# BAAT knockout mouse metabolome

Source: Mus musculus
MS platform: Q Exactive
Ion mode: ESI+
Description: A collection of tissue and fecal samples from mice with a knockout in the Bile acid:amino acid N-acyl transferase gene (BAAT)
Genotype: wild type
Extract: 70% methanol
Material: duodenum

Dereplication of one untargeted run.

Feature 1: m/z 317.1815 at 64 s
70.065 ... 8 [C4H8N+], 72.081 ... 60 [C4H10N+], 83.060 ... 27 [C4H7N2+], 84.044 ... 37 [C4H6NO+], 84.081 ... 49 [C5H10N+], 86.096 ... 100 [C5H12N+], 90.055 ... 23 [C3H8NO2+], 101.071 ... 11 [C4H9N2O+], 129.102 ... 27 [C6H13N2O+ loss of C7H12N2O4], 130.050 ... 27 [C5H8NO3+ loss of C8H17N3O2], 133.061 ... 22 [C4H9N2O3+ loss of C9H16N2O2], 138.091 ... 10 [C8H12NO+ loss of C5H13N3O4], 143.118 ... 9 [C7H15N2O+ loss of C6H10N2O4], 147.076 ... 36 [C5H11N2O3+ loss of C8H14N2O2], 157.134 ... 27 [C8H17N2O+ loss of C5H8N2O4], 170.044 ... 11 [C7H8NO4+ loss of C6H17N3O], 171.113 ... 9 [C8H15N2O2+ loss of C5H10N2O3], 182.129 ... 20 [C9H16N3O+ loss of C4H9NO4], 183.113 ... 24 [C9H15N2O2+ loss of C4H10N2O3], 185.128 ... 13 [C9H17N2O2+ loss of C4H8N2O3], 187.071 ... 10 [C7H11N2O4+ loss of C6H14N2O], 204.098 ... 27 [C7H14N3O4+ loss of C6H11NO], 210.124 ... 7 [C10H16N3O2+ loss of C3H9NO3], 211.108 ... 9 [C10H15N2O3+ loss of C3H10N2O2], 228.134 ... 9 [C10H18N3O3+ loss of C3H7NO2], 242.148 ... 6, 299.171 ... 17 [C13H23N4O4+ loss of H2O], 317.182 ... 7 [C13H25N4O5+ precursor]
Interpretation: Ion C13H25N4O5+, likely [M+H]+ of C13H24N4O5; structure open.
Possible structures for C13H24N4O5 [M+H]+ (probability): Gly-Ile-Gln, CCC(C)C(NC(=O)CN)C(=O)NC(CCC(N)=O)C(=O)O 0.09; Gly-Leu-Gln, CC(C)CC(NC(=O)CN)C(=O)NC(CCC(N)=O)C(=O)O 0.05; Leu-Ala-Asn, CC(C)CC(N)C(=O)NC(C)C(=O)NC(CC(N)=O)C(=O)O 0.04; other 0.82

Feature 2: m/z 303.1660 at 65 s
55.054 ... 3, 72.081 ... 28 [C4H10N+], 75.055 ... 2, 83.060 ... 9 [C4H7N2+], 86.096 ... 6 [C5H12N+], 87.055 ... 4 [C3H7N2O+], 93.045 ... 7 [C5H5N2+], 110.071 ... 100 [C5H8N3+ loss of C7H15NO5], 124.039 ... 4 [C6H6NO2+ loss of C6H17N3O3], 133.061 ... 5 [C4H9N2O3+ loss of C8H14N2O2], 138.066 ... 4, 143.118 ... 4, 156.077 ... 4, 186.087 ... 3, 186.123 ... 3, 204.098 ... 3, 214.119 ... 6 [C9H16N3O3+ loss of C3H7NO2], 257.139 ... 4, 285.133 ... 6
Interpretation: Ion C12H23N4O5+, likely [M+H]+ of C12H22N4O5; structure open.

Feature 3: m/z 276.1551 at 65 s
55.054 ... 7 [C4H7+], 56.050 ... 5 [C3H6N+], 60.045 ... 38 [C2H6NO+], 69.045 ... 5 [C3H5N2+], 72.081 ... 100 [C4H10N+], 74.060 ... 42 [C3H8NO+], 75.055 ... 7 [C2H7N2O+], 86.060 ... 23 [C4H8NO+ loss of C7H14N2O4], 86.096 ... 93 [C5H12N+ loss of C6H10N2O5], 87.055 ... 13 [C3H7N2O+ loss of C8H15NO4], 96.044 ... 9 [C5H6NO+ loss of C6H16N2O4], 106.049 ... 6 [C3H8NO3+ loss of C8H14N2O2], 113.071 ... 18 [C5H9N2O+ loss of C6H13NO4], 114.091 ... 7 [C6H12NO+ loss of C5H10N2O4], 118.086 ... 25 [C5H12NO2+ loss of C6H10N2O3], 131.081 ... 55 [C5H11N2O2+ loss of C6H11NO3], 143.118 ... 45 [C7H15N2O+ loss of C4H7NO4], 145.061 ... 5 [C5H9N2O3+ loss of C6H13NO2], 159.076 ... 46 [C6H11N2O3+ loss of C5H11NO2], 159.113 ... 38 [C7H15N2O2+ loss of C4H7NO3], 163.071 ... 6 [C5H11N2O4+ loss of C6H11NO], 171.112 ... 21 [C8H15N2O2+ loss of C3H7NO3], 177.087 ... 12 [C6H13N2O4+ loss of C5H9NO], 187.108 ... 23 [C8H15N2O3+ loss of C3H7NO2], 189.123 ... 5 [C8H17N2O3+ loss of C3H5NO2], 201.124 ... 4 [C9H17N2O3+ loss of C2H5NO2], 258.144 ... 16 [C11H20N3O4+ loss of H2O], 276.154 ... 5 [C11H22N3O5+ precursor]
Interpretation: Ion C11H22N3O5+, likely [M+H]+ of C11H21N3O5; structure open.
Possible structures for C11H21N3O5 [M+H]+ (probability): Gly-Thr-Val, CC(C)C(NC(=O)C(NC(=O)CN)C(C)O)C(=O)O 0.29; Ser-Ala-Val, CC(NC(=O)C(N)CO)C(=O)NC(C(=O)O)C(C)C 0.13; Ala-Ser-Val, CC(N)C(=O)NC(CO)C(=O)NC(C(=O)O)C(C)C 0.03; other 0.55

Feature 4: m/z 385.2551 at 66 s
60.056 ... 15, 70.065 ... 100 [C4H8N+], 72.081 ... 3, 86.096 ... 17 [C5H12N+], 98.060 ... 4, 110.071 ... 6 [C5H8N3+], 112.087 ... 7 [C5H10N3+], 114.103 ... 6 [C5H12N3+], 115.087 ... 6 [C5H11N2O+], 116.071 ... 12 [C5H10NO2+], 130.097 ... 6 [C5H12N3O+], 140.082 ... 6 [C6H10N3O+], 158.092 ... 10 [C6H12N3O2+], 175.119 ... 43 [C6H15N4O2+], 212.139 ... 2, 255.145 ... 9 [C11H19N4O3+ loss of C6H14N2O], 272.171 ... 7 [C11H22N5O3+ loss of C6H11NO], 349.233 ... 3, 367.243 ... 2, 385.255 ... 85 [C17H33N6O4+ precursor]
Interpretation: Ion C17H33N6O4+, likely [M+H]+ of C17H32N6O4; structure open. Class: Polypeptides.
Possible structures for C17H32N6O4 [M+H]+ (probability): leucylprolylarginine, CC(C)CC(N)C(=O)N1CCCC1C(=O)NC(CCCN=C(N)N)C(=O)O 0.18; Ile-Pro-Arg, CCC(C)C(N)C(=O)N1CCCC1C(=O)NC(CCCN=C(N)N)C(=O)O 0.12; other 0.70

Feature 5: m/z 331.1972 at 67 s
56.050 ... 2, 69.070 ... 3, 70.065 ... 2, 72.081 ... 14 [C4H10N+], 84.044 ... 49 [C4H6NO+], 84.081 ... 61 [C5H10N+], 86.096 ... 100 [C5H12N+], 101.071 ... 7 [C4H9N2O+], 129.102 ... 44 [C6H13N2O+], 130.050 ... 78 [C5H8NO3+], 143.118 ... 3, 147.076 ... 100 [C5H11N2O3+ loss of C9H16N2O2], 157.133 ... 34 [C8H17N2O+ loss of C6H10N2O4], 161.092 ... 3, 171.113 ... 4, 185.128 ... 9 [C9H17N2O2+ loss of C5H10N2O3], 200.139 ... 4 [C9H18N3O2+ loss of C5H9NO3], 218.149 ... 3, 242.187 ... 2, 260.159 ... 4
Interpretation: Ion C14H27N4O5+, likely [M+H]+ of C14H26N4O5; structure open. Class: Polypeptides.
Possible structures for C14H26N4O5 [M+H]+ (probability): Ala-Leu-Gln, CC(C)CC(NC(=O)C(C)N)C(=O)NC(CCC(N)=O)C(=O)O 0.25; Ala-Ile-Gln, CCC(C)C(NC(=O)C(C)N)C(=O)NC(CCC(N)=O)C(=O)O 0.11; other 0.64

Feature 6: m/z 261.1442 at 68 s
72.081 ... 5 [C4H10N+ loss of C7H11NO5], 73.084 ... 2, 84.044 ... 7 [C4H6NO+ loss of C7H15NO4], 86.096 ... 100 [C5H12N+ loss of C6H9NO5], 102.055 ... 3 [C4H8NO2+ loss of C7H13NO3], 130.050 ... 5 [C5H8NO3+ loss of C6H13NO2], 148.060 ... 21 [C5H10NO4+ loss of C6H11NO], 261.144 ... 17 [C11H21N2O5+ precursor]
Interpretation: C11H20N2O5, seen as [M+H]+. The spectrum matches Leu-Glu, CC(C)CC(N)C(=O)NC(CCC(=O)O)C(=O)O (MSI level 2). Could also be Isoleucylglutamate (CCC(C)C(N)C(=O)NC(CCC(=O)O)C(=O)O). Belongs to Organic acids and derivatives / Carboxylic acids and derivatives.

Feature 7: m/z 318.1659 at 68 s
55.054 ... 5 [C4H7+], 69.070 ... 6 [C5H9+], 70.065 ... 5 [C4H8N+], 72.081 ... 54 [C4H10N+], 84.044 ... 17 [C4H6NO+], 84.081 ... 6 [C5H10N+], 86.096 ... 100 [C5H12N+], 90.055 ... 6 [C3H8NO2+], 102.055 ... 11 [C4H8NO2+], 118.086 ... 2, 130.050 ... 2, 133.060 ... 3, 134.045 ... 4, 147.076 ... 3, 155.081 ... 3, 157.133 ... 17 [C8H17N2O+ loss of C5H7NO5], 173.092 ... 3, 183.113 ... 3, 185.128 ... 18 [C9H17N2O2+ loss of C4H7NO4], 187.071 ... 4 [C7H11N2O4+ loss of C6H13NO2], 201.087 ... 10 [C8H13N2O4+ loss of C5H11NO2], 201.123 ... 11 [C9H17N2O3+ loss of C4H7NO3], 205.082 ... 10 [C7H13N2O5+ loss of C6H11NO], 215.139 ... 7 [C10H19N2O3+ loss of C3H5NO3], 219.098 ... 2, 229.118 ... 14 [C10H17N2O4+ loss of C3H7NO2], 243.133 ... 7 [C11H19N2O4+ loss of C2H5NO2], 318.167 ... 3 [C13H24N3O6+ precursor]
Interpretation: Ion C13H24N3O6+, likely [M+H]+ of C13H23N3O6; structure open.

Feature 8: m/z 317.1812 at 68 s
70.065 ... 30 [C4H8N+], 71.069 ... 6, 72.081 ... 73 [C4H10N+], 83.060 ... 10 [C4H7N2+], 84.044 ... 27 [C4H6NO+], 84.081 ... 58 [C5H10N+], 86.096 ... 100 [C5H12N+], 87.055 ... 8 [C3H7N2O+], 89.071 ... 5 [C3H9N2O+], 101.071 ... 7 [C4H9N2O+], 117.102 ... 6 [C5H13N2O+], 118.086 ... 11 [C5H12NO2+ loss of C8H13N3O3], 129.102 ... 13 [C6H13N2O+ loss of C7H12N2O4], 130.050 ... 27 [C5H8NO3+ loss of C8H17N3O2], 133.061 ... 38 [C4H9N2O3+ loss of C9H16N2O2], 143.118 ... 16 [C7H15N2O+ loss of C6H10N2O4], 147.076 ... 36 [C5H11N2O3+ loss of C8H14N2O2], 154.097 ... 7 [C7H12N3O+ loss of C6H13NO4], 155.081 ... 6 [C7H11N2O2+ loss of C6H14N2O3], 157.133 ... 32 [C8H17N2O+ loss of C5H8N2O4], 169.133 ... 6 [C9H17N2O+ loss of C4H8N2O4], 171.113 ... 5 [C8H15N2O2+ loss of C5H10N2O3], 185.128 ... 15 [C9H17N2O2+ loss of C4H8N2O3], 200.103 ... 10 [C8H14N3O3+ loss of C5H11NO2], 204.098 ... 5 [C7H14N3O4+ loss of C6H11NO], 228.134 ... 15 [C10H18N3O3+ loss of C3H7NO2], 299.171 ... 8 [C13H23N4O4+ loss of H2O], 317.182 ... 6 [C13H25N4O5+ precursor]
Interpretation: Ion C13H25N4O5+, likely [M+H]+ of C13H24N4O5; structure open.
Possible structures for C13H24N4O5 [M+H]+ (probability): Gly-Ile-Gln, CCC(C)C(NC(=O)CN)C(=O)NC(CCC(N)=O)C(=O)O 0.09; Gly-Leu-Gln, CC(C)CC(NC(=O)CN)C(=O)NC(CCC(N)=O)C(=O)O 0.05; Leu-Ala-Asn, CC(C)CC(N)C(=O)NC(C)C(=O)NC(CC(N)=O)C(=O)O 0.04; other 0.82

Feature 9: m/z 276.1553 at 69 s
55.054 ... 9 [C4H7+], 56.050 ... 8 [C3H6N+], 58.065 ... 8 [C3H8N+], 60.045 ... 37 [C2H6NO+], 69.045 ... 8 [C3H5N2+], 69.070 ... 4 [C5H9+], 72.081 ... 100 [C4H10N+], 74.060 ... 70 [C3H8NO+], 75.055 ... 11 [C2H7N2O+], 84.044 ... 7 [C4H6NO+ loss of C7H16N2O4], 86.060 ... 35 [C4H8NO+ loss of C7H14N2O4], 86.096 ... 96 [C5H12N+ loss of C6H10N2O5], 87.055 ... 12 [C3H7N2O+ loss of C8H15NO4], 96.044 ... 15 [C5H6NO+ loss of C6H16N2O4], 113.071 ... 29 [C5H9N2O+ loss of C6H13NO4], 118.086 ... 44 [C5H12NO2+ loss of C6H10N2O3], 131.081 ... 72 [C5H11N2O2+ loss of C6H11NO3], 141.065 ... 5 [C6H9N2O2+ loss of C5H13NO3], 143.118 ... 77 [C7H15N2O+ loss of C4H7NO4], 145.097 ... 4, 159.076 ... 70 [C6H11N2O3+ loss of C5H11NO2], 159.113 ... 6 [C7H15N2O2+ loss of C4H7NO3], 171.113 ... 17 [C8H15N2O2+ loss of C3H7NO3], 173.129 ... 5 [C8H17N2O2+ loss of C3H5NO3], 177.087 ... 6 [C6H13N2O4+ loss of C5H9NO], 187.107 ... 5 [C8H15N2O3+ loss of C3H7NO2], 189.123 ... 6 [C8H17N2O3+ loss of C3H5NO2], 258.145 ... 18 [C11H20N3O4+ loss of H2O]
Interpretation: Ion C11H22N3O5+, likely [M+H]+ of C11H21N3O5; structure open.
Possible structures for C11H21N3O5 [M+H]+ (probability): Gly-Thr-Val, CC(C)C(NC(=O)C(NC(=O)CN)C(C)O)C(=O)O 0.29; Ser-Ala-Val, CC(NC(=O)C(N)CO)C(=O)NC(C(=O)O)C(C)C 0.13; Ala-Ser-Val, CC(N)C(=O)NC(CO)C(=O)NC(C(=O)O)C(C)C 0.03; other 0.55

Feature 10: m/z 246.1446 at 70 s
55.054 ... 6 [C4H7+ loss of C6H13N3O4], 72.081 ... 100 [C4H10N+ loss of C6H10N2O4], 86.096 ... 21 [C5H12N+ loss of C5H8N2O4], 87.055 ... 4, 88.039 ... 4 [C3H6NO2+ loss of C7H14N2O2], 101.071 ... 61 [C4H9N2O+ loss of C6H11NO3], 102.055 ... 13 [C4H8NO2+ loss of C6H12N2O2], 104.070 ... 7 [C4H10NO2+ loss of C6H10N2O2], 115.086 ... 6 [C5H11N2O+ loss of C5H9NO3], 118.086 ... 56 [C5H12NO2+ loss of C5H8N2O2], 129.066 ... 40 [C5H9N2O2+ loss of C5H11NO2], 129.102 ... 7 [C6H13N2O+ loss of C4H7NO3], 130.050 ... 3, 143.081 ... 5 [C6H11N2O2+ loss of C4H9NO2], 143.118 ... 5 [C7H15N2O+ loss of C3H5NO3], 147.076 ... 24 [C5H11N2O3+ loss of C5H9NO], 169.097 ... 4, 171.113 ... 3, 175.107 ... 14 [C7H15N2O3+ loss of C3H5NO], 189.123 ... 4 [C8H17N2O3+ loss of C2H3NO], 201.123 ... 4, 229.119 ... 3, 246.145 ... 4 [C10H20N3O4+ precursor]
Interpretation: The ion is C10H20N3O4+.

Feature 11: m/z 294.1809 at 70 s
56.050 ... 3 [C3H6N+], 84.044 ... 4, 84.081 ... 100 [C5H10N+], 101.107 ... 3 [C5H13N2+ loss of C10H11NO3], 120.081 ... 27 [C8H10N+ loss of C7H14N2O3], 129.102 ... 15 [C6H13N2O+ loss of C9H11NO2], 130.050 ... 8, 130.086 ... 2 [C6H12NO2+ loss of C9H12N2O], 147.076 ... 10, 147.113 ... 5 [C6H15N2O2+ loss of C9H9NO], 277.154 ... 6 [C15H21N2O3+ loss of NH3], 294.181 ... 19 [C15H24N3O3+ precursor]
Interpretation: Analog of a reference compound (NCCCCC(NC(=O)Cc1ccccc1)C(=O)O); mass difference +29.0265, +CH3N. Formula C15H23N3O3, [M+H]+. Treat the relationship as a lead only.

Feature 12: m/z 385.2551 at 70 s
60.056 ... 15, 69.070 ... 2, 70.065 ... 99 [C4H8N+], 72.081 ... 4, 86.096 ... 17 [C5H12N+], 98.060 ... 3, 110.071 ... 4, 112.087 ... 6 [C5H10N3+], 114.103 ... 7 [C5H12N3+], 115.087 ... 6 [C5H11N2O+], 116.071 ... 15 [C5H10NO2+], 130.097 ... 5 [C5H12N3O+], 140.082 ... 7 [C6H10N3O+], 158.092 ... 10 [C6H12N3O2+], 175.119 ... 46 [C6H15N4O2+], 183.149 ... 3, 187.107 ... 4, 255.145 ... 12 [C11H19N4O3+ loss of C6H14N2O], 272.172 ... 9 [C11H22N5O3+ loss of C6H11NO], 349.234 ... 3, 367.244 ... 3, 368.230 ... 2, 385.255 ... 100 [C17H33N6O4+ precursor]
Interpretation: Ion C17H33N6O4+, likely [M+H]+ of C17H32N6O4; structure open. Class: Polypeptides.
Possible structures for C17H32N6O4 [M+H]+ (probability): prolylisoleucylarginine, CCC(C)C(NC(=O)C1CCCN1)C(=O)NC(CCCN=C(N)N)C(=O)O 0.34; Pro-Leu-Arg, CC(C)CC(NC(=O)C1CCCN1)C(=O)NC(CCCN=C(N)N)C(=O)O 0.05; other 0.61
